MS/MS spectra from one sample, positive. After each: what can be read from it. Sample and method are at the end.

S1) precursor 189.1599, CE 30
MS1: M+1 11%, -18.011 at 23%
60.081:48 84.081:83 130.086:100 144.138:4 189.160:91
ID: Composition C9H21N2O2+; not identified further. Likely class: Carboxylic acids and derivatives. Confidence 1.00. RT = 569 s.
Assigned peaks: 60.081 C3H10N+ | 84.081 C5H10N+ | 130.086 C6H12NO2+ | 189.160 C9H21N2O2+ (precursor)

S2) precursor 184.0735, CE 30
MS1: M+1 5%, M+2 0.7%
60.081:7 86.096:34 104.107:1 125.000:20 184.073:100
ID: Composition C5H15NO4P+; not identified further. Confidence 1.00. RT = 570 s.
Assigned peaks: 60.081 C3H10N+ | 86.096 C5H12N+ | 125.000 C2H6O4P+ | 184.073 C5H15NO4P+ (precursor)

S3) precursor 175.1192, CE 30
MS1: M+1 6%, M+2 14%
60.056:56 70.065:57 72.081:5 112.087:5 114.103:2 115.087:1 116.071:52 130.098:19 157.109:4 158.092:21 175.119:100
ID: [M+H]+, C6H14N4O2, NC(N)=NCCCC(N)C(=O)O, Arginine [level 2] No standard was run, so an isomer is possible. Belongs to Carboxylic acids and derivatives. RT = 570 s.
Assigned peaks: 70.065 C4H8N+ | 72.081 C4H10N+ | 112.087 C5H10N3+ | 114.103 C5H12N3+ | 115.087 C5H11N2O+ | 116.071 C5H10NO2+ from *CCCC(N)C(=O)O | 130.098 C5H12N3O+ | 157.109 C6H13N4O+ | 158.092 C6H12N3O2+ | 175.119 C6H15N4O2+ (precursor)

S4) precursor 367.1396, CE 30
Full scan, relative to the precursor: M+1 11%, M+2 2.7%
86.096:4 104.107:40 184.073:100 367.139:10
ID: Composition C10H29N2O8P2+; not identified further. This ion alone may not settle the call. Confidence 0.93. RT = 570 s.
Assigned peaks: 86.096 C5H12N+ | 104.107 C5H14NO+ | 184.073 C5H15NO4P+ | 367.139 C10H29N2O8P2+ (precursor)

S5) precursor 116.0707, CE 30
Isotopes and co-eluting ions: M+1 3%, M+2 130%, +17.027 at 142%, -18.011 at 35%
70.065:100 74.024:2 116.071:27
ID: Composition C5H10NO2+; not identified further. Likely class: Carboxylic acids and derivatives. Possibly formed in the source. Confidence 1.00. RT = 570 s.
Assigned peaks: 70.065 C4H8N+ | 116.071 C5H10NO2+ (precursor)

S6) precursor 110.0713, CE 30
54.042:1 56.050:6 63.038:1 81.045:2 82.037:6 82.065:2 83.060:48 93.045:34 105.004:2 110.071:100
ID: Composition C5H8N3+; not identified further. Confidence 1.00. RT = 570 s.
Assigned peaks: 56.050 C3H6N+ | 81.045 C4H5N2+ | 83.060 C4H7N2+ | 93.045 C5H5N2+ | 110.071 C5H8N3+ (precursor)

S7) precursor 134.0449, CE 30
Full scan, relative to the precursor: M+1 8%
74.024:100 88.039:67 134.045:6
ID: [M+H]+ of C4H7NO4: Aspartic acid, NC(CC(=O)O)C(=O)O. Likely class: Carboxylic acids and derivatives. Confidence 0.93. RT = 571 s.
Assigned peaks: 74.024 C2H4NO2+ | 88.039 C3H6NO2+ | 134.045 C4H8NO4+ (precursor)
Ranked candidates for C4H7NO4 [M+H]+: Aspartic acid, NC(CC(=O)O)C(=O)O: 93% | not listed: 7%

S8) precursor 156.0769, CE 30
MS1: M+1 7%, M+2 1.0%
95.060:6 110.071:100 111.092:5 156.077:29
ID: [M+H]+ of C6H9N3O2: histidine, NC(Cc1c[nH]cn1)C(=O)O. Likely class: Carboxylic acids and derivatives. Confidence 0.95. RT = 571 s.
Assigned peaks: 95.060 C5H7N2+ | 110.071 C5H8N3+ histidine immonium | 156.077 C6H10N3O2+ (precursor)
Ranked candidates for C6H9N3O2 [M+H]+: histidine, NC(Cc1c[nH]cn1)C(=O)O: 95% | not listed: 5%

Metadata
Source: Arabidopsis thaliana
Acquired on: Thermo Q Exactive HF hybrid Orbitrap
Material: plant tissue
Method: HILIC amide, positive mode
Data set: Arabidopsis Nit1 knockout metabolomics
